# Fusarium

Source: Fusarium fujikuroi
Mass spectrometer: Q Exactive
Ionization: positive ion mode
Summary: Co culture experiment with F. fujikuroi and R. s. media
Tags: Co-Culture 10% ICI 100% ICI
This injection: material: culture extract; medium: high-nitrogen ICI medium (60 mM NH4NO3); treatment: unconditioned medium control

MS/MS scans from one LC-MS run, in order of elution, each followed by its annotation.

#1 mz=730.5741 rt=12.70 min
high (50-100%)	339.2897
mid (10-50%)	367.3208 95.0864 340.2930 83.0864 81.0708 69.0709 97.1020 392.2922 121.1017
The ion is C41H81NO7P+. Confidence 1.00.
Fragment ions: 392.2922 C20H43NO4P+; 367.3208 C23H43O3+; 339.2897 C21H39O3+; 121.1017 C9H13+; 97.1020 C7H13+; 95.0864 C7H11+; 83.0864 C6H11+; 81.0708 C6H9+; 69.0709 C5H9+

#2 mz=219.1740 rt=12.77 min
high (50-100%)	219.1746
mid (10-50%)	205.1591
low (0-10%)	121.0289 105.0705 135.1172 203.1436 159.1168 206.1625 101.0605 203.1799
The ion is C15H23O+. Confidence 1.00.
Fragment ions: 219.1746 C15H23O+ (precursor); 205.1591 C14H21O+ (CH2 lost); 203.1436 C14H19O+ (CH4 lost); 159.1168 C12H15+ (C3H8O lost); 135.1172 C10H15+ (C5H8O lost); 105.0705 C8H9+ (C7H14O lost)
Structure candidates for C15H24O2 [M+H-H2O]+, most likely first: 2,6-di-tert-butyl-4-methoxyphenol, COc1cc(C(C)(C)C)c(O)c(C(C)(C)C)c1: 12%; 3,5-Di-tert-butyl-4-hydroxybenzyl alcohol, CC(C)(C)c1cc(CO)cc(C(C)(C)C)c1O: 10%; not listed: 78%

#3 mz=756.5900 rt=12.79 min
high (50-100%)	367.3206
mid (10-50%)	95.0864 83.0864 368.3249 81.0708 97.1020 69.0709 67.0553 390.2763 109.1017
Likely formula C43H82NO7P ([M+H]+, ion C43H83NO7P+). Class: Glycerophospholipids. Confidence 0.98.
Fragment ions: 390.2763 C20H41NO4P+; 367.3206 C23H43O3+; 109.1017 C8H13+; 97.1020 C7H13+; 95.0864 C7H11+; 83.0864 C6H11+; 81.0708 C6H9+; 69.0709 C5H9+; 67.0553 C5H7+

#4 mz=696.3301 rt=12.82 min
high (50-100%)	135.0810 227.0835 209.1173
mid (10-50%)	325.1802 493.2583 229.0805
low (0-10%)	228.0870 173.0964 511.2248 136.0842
Likely formula C39H47ClO8 ([M+NH4]+, ion C39H51ClNO8+). Class: Benzene and substituted derivatives. Confidence 0.90.
Fragment ions: 511.2248 C30H36ClO5+ (C9H15NO3 lost); 227.0835 C12H16ClO2+; 209.1173 C12H17O3+; 173.0964 C12H13O+; 135.0810 C9H11O+
Structure candidates for C39H47ClO8 [M+NH4]+, most likely first: CC(C)(c1ccc(OCC(O)CO)cc1)c1ccc(OCC(O)COc2ccc(C(C)(C)c3ccc(OCC(O)CCl)cc3)cc2)cc1 (in silico): 21%; not listed: 79%

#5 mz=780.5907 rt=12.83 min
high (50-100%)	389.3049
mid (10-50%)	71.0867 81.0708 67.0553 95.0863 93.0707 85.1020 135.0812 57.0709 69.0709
The ion is C45H83NO7P+. Class: Glycerophospholipids. Confidence 0.96.
Fragment ions: 389.3049 C25H41O3+; 135.0812 C9H11O+; 95.0863 C7H11+; 93.0707 C7H9+; 85.1020 C6H13+; 81.0708 C6H9+; 71.0867 C5H11+; 69.0709 C5H9+; 67.0553 C5H7+; 57.0709 C4H9+

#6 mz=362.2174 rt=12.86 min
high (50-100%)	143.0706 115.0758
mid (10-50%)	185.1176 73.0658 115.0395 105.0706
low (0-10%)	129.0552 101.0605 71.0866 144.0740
Likely formula C17H28O7 ([M+NH4]+, ion C17H32NO7+). Confidence 0.94.
Fragment ions: 185.1176 C10H17O3+ (C7H15NO4 lost); 129.0552 C6H9O3+; 115.0758 C6H11O2+; 115.0395 C5H7O3+; 105.0706 C8H9+; 101.0605 C5H9O2+; 73.0658 C4H9O+; 71.0866 C5H11+

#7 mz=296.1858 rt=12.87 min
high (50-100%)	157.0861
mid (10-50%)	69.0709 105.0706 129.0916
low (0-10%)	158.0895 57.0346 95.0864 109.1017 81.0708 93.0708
Likely formula C16H22O4 ([M+NH4]+, ion C16H26NO4+). Confidence 0.95.
Fragment ions: 157.0861 C8H13O3+ (C8H13NO lost); 129.0916 C7H13O2+ (C9H13NO2 lost); 109.1017 C8H13+ (C8H13NO4 lost); 105.0706 C8H9+ (C8H17NO4 lost); 95.0864 C7H11+; 93.0708 C7H9+; 81.0708 C6H9+; 69.0709 C5H9+; 57.0346 C3H5O+

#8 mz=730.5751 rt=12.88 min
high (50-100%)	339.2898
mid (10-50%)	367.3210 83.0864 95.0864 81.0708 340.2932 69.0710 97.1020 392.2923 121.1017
The ion is C41H81NO7P+. Class: Glycerophospholipids. Confidence 1.00.
Fragment ions: 392.2923 C20H43NO4P+; 367.3210 C23H43O3+; 339.2898 C21H39O3+; 121.1017 C9H13+; 97.1020 C7H13+; 95.0864 C7H11+; 83.0864 C6H11+; 81.0708 C6H9+; 69.0710 C5H9+

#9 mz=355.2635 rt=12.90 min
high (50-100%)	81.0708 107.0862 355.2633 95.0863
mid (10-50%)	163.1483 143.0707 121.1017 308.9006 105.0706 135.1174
The ion is C24H35O2+. Class: Steroids and steroid derivatives. Confidence 0.98.
Fragment ions: 355.2633 C24H35O2+ (precursor); 163.1483 C12H19+ (C12H16O2 lost); 135.1174 C10H15+; 121.1017 C9H13+; 107.0862 C8H11+; 105.0706 C8H9+; 95.0863 C7H11+; 81.0708 C6H9+

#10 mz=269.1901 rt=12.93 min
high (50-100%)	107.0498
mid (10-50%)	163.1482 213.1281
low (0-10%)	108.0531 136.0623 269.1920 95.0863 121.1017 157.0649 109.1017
The ion is C19H25O+. Confidence 0.99.
Fragment ions: 269.1920 C19H25O+ (precursor); 213.1281 C15H17O+ (C4H8 lost); 163.1482 C12H19+ (C7H6O lost); 157.0649 C11H9O+ (C8H16 lost); 121.1017 C9H13+ (C10H12O lost); 109.1017 C8H13+ (C11H12O lost); 107.0498 C7H7O+ (C12H18 lost); 95.0863 C7H11+ (C12H14O lost)

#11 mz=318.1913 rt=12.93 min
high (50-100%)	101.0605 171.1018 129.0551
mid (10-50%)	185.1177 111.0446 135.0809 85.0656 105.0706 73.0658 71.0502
Likely formula C15H24O6 ([M+NH4]+, ion C15H28NO6+). Confidence 0.92.
Fragment ions: 185.1177 C10H17O3+ (C5H11NO3 lost); 171.1018 C9H15O3+ (C6H13NO3 lost); 135.0809 C9H11O+ (C6H17NO5 lost); 129.0551 C6H9O3+ (C9H19NO3 lost); 111.0446 C6H7O2+; 105.0706 C8H9+; 101.0605 C5H9O2+; 85.0656 C5H9O+; 73.0658 C4H9O+; 71.0502 C4H7O+

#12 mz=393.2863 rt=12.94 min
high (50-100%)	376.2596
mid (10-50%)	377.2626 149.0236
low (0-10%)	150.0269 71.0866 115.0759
Tentative composition C21H37N4O3+. Confidence 0.64.
Fragment ions: 376.2596 C21H34N3O3+ (NH3 lost); 149.0236 C8H5O3+; 71.0866 C5H11+
Structure candidates for C21H33N3O3 [M+NH4]+, most likely first: CC(C)(C)C(=O)Nc1cc(NC(=O)C(C)(C)C)cc(NC(=O)C(C)(C)C)c1: 25%; not listed: 75%

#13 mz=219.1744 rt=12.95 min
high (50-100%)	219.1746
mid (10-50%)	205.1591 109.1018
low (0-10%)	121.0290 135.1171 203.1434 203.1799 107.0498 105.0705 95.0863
The ion is C15H23O+. Confidence 1.00.
Fragment ions: 219.1746 C15H23O+ (precursor); 205.1591 C14H21O+ (CH2 lost); 203.1434 C14H19O+ (CH4 lost); 135.1171 C10H15+ (C5H8O lost); 109.1018 C8H13+ (C7H10O lost); 107.0498 C7H7O+ (C8H16 lost); 105.0705 C8H9+ (C7H14O lost); 95.0863 C7H11+ (C8H12O lost)
Structure candidates for C15H24O2 [M+H-H2O]+, most likely first: 2,6-di-tert-butyl-4-methoxyphenol, COc1cc(C(C)(C)C)c(O)c(C(C)(C)C)c1: 12%; 3,5-Di-tert-butyl-4-hydroxybenzyl alcohol, CC(C)(C)c1cc(CO)cc(C(C)(C)C)c1O: 10%; not listed: 78%

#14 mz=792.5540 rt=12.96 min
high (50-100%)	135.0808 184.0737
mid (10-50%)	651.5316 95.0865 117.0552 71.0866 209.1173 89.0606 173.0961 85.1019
The ion is C45H79NO8P+. Class: Glycerophospholipids. Confidence 0.99.
Fragment ions: 209.1173 C12H17O3+; 184.0737 C5H15NO4P+; 173.0961 C12H13O+; 135.0808 C9H11O+; 117.0552 C5H9O3+; 95.0865 C7H11+; 85.1019 C6H13+; 71.0866 C5H11+

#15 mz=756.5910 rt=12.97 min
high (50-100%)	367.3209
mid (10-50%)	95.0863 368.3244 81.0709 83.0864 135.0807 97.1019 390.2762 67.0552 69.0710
The ion is C43H83NO7P+. Class: Glycerophospholipids. Confidence 1.00.
Fragment ions: 390.2762 C20H41NO4P+; 367.3209 C23H43O3+; 135.0807 C9H11O+; 97.1019 C7H13+; 95.0863 C7H11+; 83.0864 C6H11+; 81.0709 C6H9+; 69.0710 C5H9+; 67.0552 C5H7+

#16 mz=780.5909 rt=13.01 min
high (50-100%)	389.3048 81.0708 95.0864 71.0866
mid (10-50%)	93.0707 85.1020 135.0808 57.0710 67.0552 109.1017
The ion is C45H83NO7P+. Class: Glycerophospholipids. Confidence 0.96.
Fragment ions: 389.3048 C25H41O3+; 135.0808 C9H11O+; 109.1017 C8H13+; 95.0864 C7H11+; 93.0707 C7H9+; 85.1020 C6H13+; 81.0708 C6H9+; 71.0866 C5H11+; 67.0552 C5H7+; 57.0710 C4H9+

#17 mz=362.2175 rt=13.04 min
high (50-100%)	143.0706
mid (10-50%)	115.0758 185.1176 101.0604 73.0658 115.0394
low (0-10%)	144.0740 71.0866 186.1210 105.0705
Likely formula C17H28O7 ([M+NH4]+, ion C17H32NO7+). Confidence 0.95.
Fragment ions: 185.1176 C10H17O3+ (C7H15NO4 lost); 115.0758 C6H11O2+; 115.0394 C5H7O3+; 101.0604 C5H9O2+; 73.0658 C4H9O+; 71.0866 C5H11+

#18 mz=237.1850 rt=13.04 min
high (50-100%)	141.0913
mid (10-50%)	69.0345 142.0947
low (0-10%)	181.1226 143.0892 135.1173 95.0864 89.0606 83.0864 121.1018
The ion is C15H25O2+. Confidence 1.00.
Fragment ions: 181.1226 C11H17O2+ (C4H8 lost); 141.0913 C8H13O2+ (C7H12 lost); 135.1173 C10H15+ (C5H10O2 lost); 121.1018 C9H13+ (C6H12O2 lost); 95.0864 C7H11+ (C8H14O2 lost); 83.0864 C6H11+ (C9H14O2 lost); 69.0345 C4H5O+ (C11H20O lost)

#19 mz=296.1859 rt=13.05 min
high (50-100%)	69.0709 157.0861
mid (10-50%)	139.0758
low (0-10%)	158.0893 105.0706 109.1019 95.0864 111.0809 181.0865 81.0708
Likely formula C16H22O4 ([M+NH4]+, ion C16H26NO4+). Confidence 0.95.
Fragment ions: 181.0865 C10H13O3+ (C6H13NO lost); 157.0861 C8H13O3+ (C8H13NO lost); 139.0758 C8H11O2+ (C8H15NO2 lost); 111.0809 C7H11O+ (C9H15NO3 lost); 109.1019 C8H13+ (C8H13NO4 lost); 105.0706 C8H9+ (C8H17NO4 lost); 95.0864 C7H11+; 81.0708 C6H9+; 69.0709 C5H9+

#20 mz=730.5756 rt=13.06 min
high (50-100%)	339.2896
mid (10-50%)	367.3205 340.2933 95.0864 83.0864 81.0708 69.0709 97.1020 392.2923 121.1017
The ion is C41H81NO7P+. Class: Glycerophospholipids. Confidence 1.00.
Fragment ions: 392.2923 C20H43NO4P+; 367.3205 C23H43O3+; 339.2896 C21H39O3+; 121.1017 C9H13+; 97.1020 C7H13+; 95.0864 C7H11+; 83.0864 C6H11+; 81.0708 C6H9+; 69.0709 C5H9+

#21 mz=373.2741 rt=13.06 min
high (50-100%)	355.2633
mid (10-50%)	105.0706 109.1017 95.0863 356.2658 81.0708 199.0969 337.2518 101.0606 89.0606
The ion is C24H37O3+. Class: Steroids and steroid derivatives. Confidence 1.00.
Fragment ions: 355.2633 C24H35O2+ (H2O lost); 109.1017 C8H13+; 105.0706 C8H9+; 101.0606 C5H9O2+; 95.0863 C7H11+; 81.0708 C6H9+

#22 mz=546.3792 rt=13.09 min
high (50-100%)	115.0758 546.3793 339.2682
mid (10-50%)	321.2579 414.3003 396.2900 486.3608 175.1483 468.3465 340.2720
Tentative composition C32H52NO6+. Confidence 0.82.
Fragment ions: 546.3793 C32H52NO6+ (precursor); 486.3608 C30H48NO4+ (C2H4O2 lost); 414.3003 C26H40NO3+ (C6H12O3 lost); 396.2900 C26H38NO2+ (C6H14O4 lost); 339.2682 C24H35O+; 321.2579 C24H33+; 175.1483 C13H19+; 115.0758 C6H11O2+

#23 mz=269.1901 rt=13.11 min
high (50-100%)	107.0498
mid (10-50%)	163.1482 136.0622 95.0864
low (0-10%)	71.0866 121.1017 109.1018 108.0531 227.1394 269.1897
The ion is C19H25O+. Confidence 0.99.
Fragment ions: 269.1897 C19H25O+ (precursor); 163.1482 C12H19+ (C7H6O lost); 121.1017 C9H13+ (C10H12O lost); 109.1018 C8H13+ (C11H12O lost); 107.0498 C7H7O+ (C12H18 lost); 95.0864 C7H11+ (C12H14O lost); 71.0866 C5H11+ (C14H14O lost)

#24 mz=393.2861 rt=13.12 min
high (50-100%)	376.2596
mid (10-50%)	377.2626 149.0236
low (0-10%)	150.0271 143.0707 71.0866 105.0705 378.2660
Tentative composition C21H37N4O3+. Confidence 0.64.
Fragment ions: 376.2596 C21H34N3O3+ (NH3 lost); 149.0236 C8H5O3+; 71.0866 C5H11+
Structure candidates for C21H33N3O3 [M+NH4]+, most likely first: CC(C)(C)C(=O)Nc1cc(NC(=O)C(C)(C)C)cc(NC(=O)C(C)(C)C)c1: 25%; not listed: 75%

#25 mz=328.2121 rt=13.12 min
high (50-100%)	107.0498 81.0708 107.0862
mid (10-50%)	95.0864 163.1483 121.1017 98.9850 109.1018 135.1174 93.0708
The ion is C17H30NO5+. Confidence 0.99.
Fragment ions: 163.1483 C12H19+ (C5H11NO5 lost); 135.1174 C10H15+ (C7H15NO5 lost); 121.1017 C9H13+; 109.1018 C8H13+; 107.0862 C8H11+; 107.0498 C7H7O+; 95.0864 C7H11+; 93.0708 C7H9+; 81.0708 C6H9+

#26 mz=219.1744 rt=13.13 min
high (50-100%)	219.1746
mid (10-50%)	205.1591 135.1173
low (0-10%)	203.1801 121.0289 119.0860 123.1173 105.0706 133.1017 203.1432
The ion is C15H23O+. Confidence 1.00.
Fragment ions: 219.1746 C15H23O+ (precursor); 205.1591 C14H21O+ (CH2 lost); 203.1432 C14H19O+ (CH4 lost); 135.1173 C10H15+ (C5H8O lost); 133.1017 C10H13+ (C5H10O lost); 123.1173 C9H15+ (C6H8O lost); 119.0860 C9H11+ (C6H12O lost); 105.0706 C8H9+ (C7H14O lost)
Structure candidates for C15H24O2 [M+H-H2O]+, most likely first: 2,6-di-tert-butyl-4-methoxyphenol, COc1cc(C(C)(C)C)c(O)c(C(C)(C)C)c1: 12%; 3,5-Di-tert-butyl-4-hydroxybenzyl alcohol, CC(C)(C)c1cc(CO)cc(C(C)(C)C)c1O: 10%; not listed: 78%

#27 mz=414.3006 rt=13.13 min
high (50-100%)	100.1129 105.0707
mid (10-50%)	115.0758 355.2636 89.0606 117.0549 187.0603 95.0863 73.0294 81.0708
The ion is C26H40NO3+. Confidence 1.00.
Fragment ions: 355.2636 C24H35O2+ (C2H5NO lost); 117.0549 C5H9O3+; 115.0758 C6H11O2+; 105.0707 C8H9+; 100.1129 C6H14N+; 95.0863 C7H11+; 81.0708 C6H9+; 73.0294 C3H5O2+

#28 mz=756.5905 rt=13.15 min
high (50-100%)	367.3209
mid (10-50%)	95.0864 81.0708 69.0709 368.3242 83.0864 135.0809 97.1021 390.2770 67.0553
Likely formula C43H82NO7P ([M+H]+, ion C43H83NO7P+). Class: Glycerophospholipids. Confidence 0.98.
Fragment ions: 390.2770 C20H41NO4P+; 367.3209 C23H43O3+; 135.0809 C9H11O+; 97.1021 C7H13+; 95.0864 C7H11+; 83.0864 C6H11+; 81.0708 C6H9+; 69.0709 C5H9+; 67.0553 C5H7+

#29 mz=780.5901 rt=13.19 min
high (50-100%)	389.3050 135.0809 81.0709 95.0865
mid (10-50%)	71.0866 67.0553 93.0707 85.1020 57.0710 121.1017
The ion is C45H83NO7P+. Class: Glycerophospholipids. Confidence 0.99.
Fragment ions: 389.3050 C25H41O3+; 135.0809 C9H11O+; 121.1017 C9H13+; 95.0865 C7H11+; 93.0707 C7H9+; 85.1020 C6H13+; 81.0709 C6H9+; 71.0866 C5H11+; 67.0553 C5H7+; 57.0710 C4H9+

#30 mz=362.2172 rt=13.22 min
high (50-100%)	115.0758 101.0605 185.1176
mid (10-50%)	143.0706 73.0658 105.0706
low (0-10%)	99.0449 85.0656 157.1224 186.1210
Likely formula C17H28O7 ([M+NH4]+, ion C17H32NO7+). Confidence 0.92.
Fragment ions: 185.1176 C10H17O3+ (C7H15NO4 lost); 157.1224 C9H17O2+; 115.0758 C6H11O2+; 105.0706 C8H9+; 101.0605 C5H9O2+; 99.0449 C5H7O2+; 85.0656 C5H9O+; 73.0658 C4H9O+

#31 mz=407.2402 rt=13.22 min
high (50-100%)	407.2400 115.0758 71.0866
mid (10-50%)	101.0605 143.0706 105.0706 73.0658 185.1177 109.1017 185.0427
Likely formula C21H36O6 ([M+Na]+, ion C21H36NaO6+). Confidence 0.95.
Fragment ions: 407.2400 C21H36NaO6+ (precursor); 185.1177 C10H17O3+; 185.0427 C6H10NaO5+; 115.0758 C6H11O2+; 109.1017 C8H13+; 105.0706 C8H9+; 101.0605 C5H9O2+; 73.0658 C4H9O+; 71.0866 C5H11+

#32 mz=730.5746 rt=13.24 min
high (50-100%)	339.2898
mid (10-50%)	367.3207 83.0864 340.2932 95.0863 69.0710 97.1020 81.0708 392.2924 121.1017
The ion is C41H81NO7P+. Class: Glycerophospholipids. Confidence 1.00.
Fragment ions: 392.2924 C20H43NO4P+; 367.3207 C23H43O3+; 339.2898 C21H39O3+; 121.1017 C9H13+; 97.1020 C7H13+; 95.0863 C7H11+; 83.0864 C6H11+; 81.0708 C6H9+; 69.0710 C5H9+

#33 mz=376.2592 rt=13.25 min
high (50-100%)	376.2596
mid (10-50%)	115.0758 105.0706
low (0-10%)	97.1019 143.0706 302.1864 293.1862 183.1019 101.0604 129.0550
Tentative composition C21H34N3O3+. Confidence 0.82.
Fragment ions: 376.2596 C21H34N3O3+ (precursor); 302.1864 C17H24N3O2+ (C4H10O lost); 293.1862 C16H25N2O3+ (C5H9N lost); 183.1019 C10H15O3+ (C11H19N3 lost); 129.0550 C6H9O3+; 115.0758 C6H11O2+; 105.0706 C8H9+; 101.0604 C5H9O2+; 97.1019 C7H13+

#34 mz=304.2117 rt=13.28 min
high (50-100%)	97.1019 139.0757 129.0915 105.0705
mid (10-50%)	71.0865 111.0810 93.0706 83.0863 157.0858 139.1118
Likely formula C15H26O5 ([M+NH4]+, ion C15H30NO5+). Confidence 0.96.
Fragment ions: 157.0858 C8H13O3+ (C7H17NO2 lost); 139.1118 C9H15O+ (C6H15NO4 lost); 139.0757 C8H11O2+ (C7H19NO3 lost); 129.0915 C7H13O2+ (C8H17NO3 lost); 111.0810 C7H11O+ (C8H19NO4 lost); 105.0705 C8H9+ (C7H21NO5 lost); 97.1019 C7H13+; 93.0706 C7H9+; 83.0863 C6H11+; 71.0865 C5H11+

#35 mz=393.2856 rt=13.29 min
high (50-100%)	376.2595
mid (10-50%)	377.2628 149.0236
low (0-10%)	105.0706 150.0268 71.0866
Tentative composition C21H37N4O3+. Confidence 0.64.
Fragment ions: 376.2595 C21H34N3O3+ (NH3 lost); 149.0236 C8H5O3+; 105.0706 C8H9+; 71.0866 C5H11+
Structure candidates for C21H33N3O3 [M+NH4]+, most likely first: CC(C)(C)C(=O)Nc1cc(NC(=O)C(C)(C)C)cc(NC(=O)C(C)(C)C)c1: 25%; not listed: 75%

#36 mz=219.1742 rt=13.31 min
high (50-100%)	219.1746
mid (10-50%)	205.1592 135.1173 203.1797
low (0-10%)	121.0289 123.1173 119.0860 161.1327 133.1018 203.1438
The ion is C15H23O+. Confidence 1.00.
Fragment ions: 219.1746 C15H23O+ (precursor); 205.1592 C14H21O+ (CH2 lost); 203.1438 C14H19O+ (CH4 lost); 161.1327 C12H17+ (C3H6O lost); 135.1173 C10H15+ (C5H8O lost); 133.1018 C10H13+ (C5H10O lost); 123.1173 C9H15+ (C6H8O lost); 119.0860 C9H11+ (C6H12O lost)
Structure candidates for C15H24O2 [M+H-H2O]+, most likely first: 2,6-di-tert-butyl-4-methoxyphenol, COc1cc(C(C)(C)C)c(O)c(C(C)(C)C)c1: 12%; 3,5-Di-tert-butyl-4-hydroxybenzyl alcohol, CC(C)(C)c1cc(CO)cc(C(C)(C)C)c1O: 10%; not listed: 78%

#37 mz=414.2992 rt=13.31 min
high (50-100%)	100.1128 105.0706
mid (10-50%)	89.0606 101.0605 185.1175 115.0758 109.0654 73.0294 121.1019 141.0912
The ion is C26H40NO3+. Confidence 1.00.
Fragment ions: 185.1175 C10H17O3+; 141.0912 C8H13O2+; 121.1019 C9H13+; 115.0758 C6H11O2+; 109.0654 C7H9O+; 105.0706 C8H9+; 101.0605 C5H9O2+; 100.1128 C6H14N+; 73.0294 C3H5O2+

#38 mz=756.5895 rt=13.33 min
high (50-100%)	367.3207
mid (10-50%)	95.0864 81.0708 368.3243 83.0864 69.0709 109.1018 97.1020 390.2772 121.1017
Likely formula C43H82NO7P ([M+H]+, ion C43H83NO7P+). Class: Glycerophospholipids. Confidence 0.98.
Fragment ions: 390.2772 C20H41NO4P+; 367.3207 C23H43O3+; 121.1017 C9H13+; 109.1018 C8H13+; 97.1020 C7H13+; 95.0864 C7H11+; 83.0864 C6H11+; 81.0708 C6H9+; 69.0709 C5H9+
